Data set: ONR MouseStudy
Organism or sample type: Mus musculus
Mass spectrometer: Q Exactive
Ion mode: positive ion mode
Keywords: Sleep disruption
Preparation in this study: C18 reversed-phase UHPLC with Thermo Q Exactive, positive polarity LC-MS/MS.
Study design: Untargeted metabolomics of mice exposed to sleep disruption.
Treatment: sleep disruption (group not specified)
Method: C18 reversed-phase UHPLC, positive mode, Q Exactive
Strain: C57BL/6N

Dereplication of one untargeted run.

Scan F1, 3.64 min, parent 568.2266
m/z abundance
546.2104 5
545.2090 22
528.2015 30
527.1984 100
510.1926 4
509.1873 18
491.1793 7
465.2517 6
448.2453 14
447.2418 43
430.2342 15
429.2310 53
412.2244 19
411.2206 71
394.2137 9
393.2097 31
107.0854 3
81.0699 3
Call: Not annotated.

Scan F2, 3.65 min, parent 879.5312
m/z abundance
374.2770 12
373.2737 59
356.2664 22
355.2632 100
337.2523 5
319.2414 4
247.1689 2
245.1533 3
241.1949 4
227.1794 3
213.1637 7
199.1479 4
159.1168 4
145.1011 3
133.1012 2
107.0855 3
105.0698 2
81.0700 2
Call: Not annotated.

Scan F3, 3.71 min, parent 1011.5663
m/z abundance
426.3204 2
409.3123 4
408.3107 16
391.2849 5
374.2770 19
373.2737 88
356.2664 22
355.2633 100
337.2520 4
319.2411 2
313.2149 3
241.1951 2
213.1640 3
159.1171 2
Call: Not annotated.

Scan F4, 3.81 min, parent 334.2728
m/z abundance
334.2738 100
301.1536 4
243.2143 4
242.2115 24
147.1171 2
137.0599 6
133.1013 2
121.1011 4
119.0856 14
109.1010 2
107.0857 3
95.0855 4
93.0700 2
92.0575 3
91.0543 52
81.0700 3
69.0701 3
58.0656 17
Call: Ion C21H36NO2+, likely [M]+ of C21H36NO2; structure open.
Chance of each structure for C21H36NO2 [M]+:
  C[N+](C)(CCCCCCCCCCCC(=O)O)Cc1ccccc1 (in silico), p=22%
  something else, p=78%
Fragment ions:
  334.2738 precursor
  242.2115 C14H28NO2+ (C7H8 lost)
  137.0599 C8H9O2+
  119.0856 C9H11+
  109.1010 C8H13+
  107.0857 C8H11+
  95.0855 C7H11+
  93.0700 C7H9+
  91.0543 C7H7+
  81.0700 C6H9+
  69.0701 C5H9+
  58.0656 C3H8N+

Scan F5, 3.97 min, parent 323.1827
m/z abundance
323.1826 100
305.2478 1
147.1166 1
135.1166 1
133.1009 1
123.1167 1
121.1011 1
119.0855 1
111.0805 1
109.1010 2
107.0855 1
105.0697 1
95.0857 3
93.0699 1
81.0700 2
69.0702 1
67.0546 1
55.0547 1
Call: Ion C16H28NaO5+, likely [M+Na]+ of C16H28O5; structure open. Another ion of the same compound would help confirm this.
Fragment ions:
  323.1826 precursor
  147.1166 C11H15+
  135.1166 C10H15+
  123.1167 C9H15+
  119.0855 C9H11+
  111.0805 C7H11O+
  109.1010 C8H13+
  107.0855 C8H11+
  105.0697 C8H9+
  95.0857 C7H11+
  93.0699 C7H9+
  81.0700 C6H9+
  69.0702 C5H9+
  67.0546 C5H7+
  55.0547 C4H7+

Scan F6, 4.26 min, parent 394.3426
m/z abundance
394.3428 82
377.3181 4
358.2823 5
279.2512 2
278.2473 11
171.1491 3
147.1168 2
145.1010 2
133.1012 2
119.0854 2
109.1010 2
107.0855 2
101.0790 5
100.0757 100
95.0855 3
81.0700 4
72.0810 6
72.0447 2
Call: Ion C23H44N3O2+, likely [M+H]+ of C23H43N3O2; structure open.
Chance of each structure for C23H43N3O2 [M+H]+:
  CCCCCC=CCC=CCCCC(=O)NCCCCNCCCNC(C)=O (in silico), p=15%
  something else, p=85%
Fragment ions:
  394.3428 precursor
  278.2473 C18H32NO+
  100.0757 C5H10NO+
  72.0810 C4H10N+

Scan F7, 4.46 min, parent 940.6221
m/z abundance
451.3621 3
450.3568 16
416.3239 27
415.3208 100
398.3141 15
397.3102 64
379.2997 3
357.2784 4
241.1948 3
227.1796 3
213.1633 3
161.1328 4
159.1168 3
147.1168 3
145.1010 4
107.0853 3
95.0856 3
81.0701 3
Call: Unassigned.

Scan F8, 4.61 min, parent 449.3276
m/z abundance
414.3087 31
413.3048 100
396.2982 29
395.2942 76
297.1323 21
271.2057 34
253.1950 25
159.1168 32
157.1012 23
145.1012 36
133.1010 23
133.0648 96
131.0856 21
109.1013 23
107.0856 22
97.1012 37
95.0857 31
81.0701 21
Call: Best ion formula, uncertain: C27H45O5+. Class: Steroids and steroid derivatives.
Fragment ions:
  413.3048 C27H41O3+ (2 H2O lost)
  395.2942 C27H39O2+ (3 H2O lost)
  271.2057 C19H27O+
  159.1168 C12H15+
  157.1012 C12H13+
  145.1012 C11H13+
  133.0648 C9H9O+
  131.0856 C10H11+
  109.1013 C8H13+
  107.0856 C8H11+
  97.1012 C7H13+
  95.0857 C7H11+
  81.0701 C6H9+

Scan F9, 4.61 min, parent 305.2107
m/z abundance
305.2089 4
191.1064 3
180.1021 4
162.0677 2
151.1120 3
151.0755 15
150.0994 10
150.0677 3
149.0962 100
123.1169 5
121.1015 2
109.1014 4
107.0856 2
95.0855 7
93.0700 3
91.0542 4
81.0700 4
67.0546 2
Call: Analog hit: 5'-Carboxy-alpha-chromanol | Cc1c(C)c2c(c(C)c1O)CCC(C)(CCCC(C)C(=O)O)O2 | [M+H]+ | delta -15.9949 | -O. Formula C19H28O3, [M+H]+. Suggests one oxygen fewer (a deoxy form). The formula is firmer than the structure.
Fragment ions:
  305.2089 precursor
  151.1120 C10H15O+
  149.0962 C10H13O+
  123.1169 C9H15+
  109.1014 C8H13+
  107.0856 C8H11+
  95.0855 C7H11+
  93.0700 C7H9+
  81.0700 C6H9+
  67.0546 C5H7+

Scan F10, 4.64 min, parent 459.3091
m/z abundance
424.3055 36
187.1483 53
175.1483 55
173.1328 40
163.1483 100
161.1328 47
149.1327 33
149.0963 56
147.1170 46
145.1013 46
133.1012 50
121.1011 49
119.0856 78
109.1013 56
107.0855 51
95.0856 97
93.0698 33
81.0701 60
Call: Ion C28H43O5+, likely [M+H]+ of C28H42O5; structure open.
Fragment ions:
  187.1483 C14H19+
  175.1483 C13H19+
  173.1328 C13H17+
  163.1483 C12H19+
  161.1328 C12H17+
  149.1327 C11H17+
  149.0963 C10H13O+
  147.1170 C11H15+
  145.1013 C11H13+
  119.0856 C9H11+
  109.1013 C8H13+
  107.0855 C8H11+
  95.0856 C7H11+
  93.0698 C7H9+
  81.0701 C6H9+

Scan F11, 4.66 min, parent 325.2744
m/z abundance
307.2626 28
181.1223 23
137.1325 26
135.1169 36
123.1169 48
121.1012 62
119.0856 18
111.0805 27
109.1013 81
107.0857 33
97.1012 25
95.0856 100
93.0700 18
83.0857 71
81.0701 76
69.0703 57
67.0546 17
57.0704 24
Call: Composition C20H37O3+; not identified further.
Fragment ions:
  307.2626 C20H35O2+ (H2O lost)
  181.1223 C11H17O2+
  137.1325 C10H17+
  135.1169 C10H15+
  123.1169 C9H15+
  119.0856 C9H11+
  111.0805 C7H11O+
  109.1013 C8H13+
  107.0857 C8H11+
  97.1012 C7H13+
  95.0856 C7H11+
  93.0700 C7H9+
  83.0857 C6H11+
  81.0701 C6H9+
  69.0703 C5H9+
  67.0546 C5H7+
  57.0704 C4H9+

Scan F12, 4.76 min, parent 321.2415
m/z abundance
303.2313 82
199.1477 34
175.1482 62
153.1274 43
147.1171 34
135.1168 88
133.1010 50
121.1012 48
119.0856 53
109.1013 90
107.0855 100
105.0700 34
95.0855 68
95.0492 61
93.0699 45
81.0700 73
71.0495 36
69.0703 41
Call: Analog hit: FA 20:3 | [M+H-H2O]+ | delta +31.9898 | +O2. Ion formula C20H33O3+. The link is tentative.
Fragment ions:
  303.2313 C20H31O2+ (H2O lost)
  175.1482 C13H19+
  147.1171 C11H15+
  135.1168 C10H15+
  119.0856 C9H11+
  109.1013 C8H13+
  107.0855 C8H11+
  105.0700 C8H9+
  95.0855 C7H11+
  93.0699 C7H9+
  81.0700 C6H9+
  69.0703 C5H9+

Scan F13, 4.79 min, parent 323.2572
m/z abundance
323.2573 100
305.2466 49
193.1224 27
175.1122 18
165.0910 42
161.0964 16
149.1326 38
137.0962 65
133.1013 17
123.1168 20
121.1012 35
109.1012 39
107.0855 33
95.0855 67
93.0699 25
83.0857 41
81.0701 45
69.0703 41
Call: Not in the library, but it fragments like FA 20:3 offset by +15.9949 = +O. Likely C20H34O3, observed as [M+H]+. The formula is firmer than the structure.
Fragment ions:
  323.2573 precursor
  305.2466 C20H33O2+ (H2O lost)
  193.1224 C12H17O2+
  175.1122 C12H15O+
  165.0910 C10H13O2+
  161.0964 C11H13O+
  149.1326 C11H17+
  137.0962 C9H13O+
  123.1168 C9H15+
  109.1012 C8H13+
  107.0855 C8H11+
  95.0855 C7H11+
  93.0699 C7H9+
  83.0857 C6H11+
  81.0701 C6H9+
  69.0703 C5H9+

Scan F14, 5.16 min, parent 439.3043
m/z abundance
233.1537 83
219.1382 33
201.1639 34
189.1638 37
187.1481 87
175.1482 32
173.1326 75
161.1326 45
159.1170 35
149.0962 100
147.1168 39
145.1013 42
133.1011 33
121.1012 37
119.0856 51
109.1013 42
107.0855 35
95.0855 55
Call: Best ion formula, uncertain: C25H43O6+.
Fragment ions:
  233.1537 C15H21O2+
  219.1382 C14H19O2+
  201.1639 C15H21+
  189.1638 C14H21+
  187.1481 C14H19+
  175.1482 C13H19+
  173.1326 C13H17+
  161.1326 C12H17+
  159.1170 C12H15+
  149.0962 C10H13O+
  147.1168 C11H15+
  145.1013 C11H13+
  119.0856 C9H11+
  109.1013 C8H13+
  107.0855 C8H11+
  95.0855 C7H11+
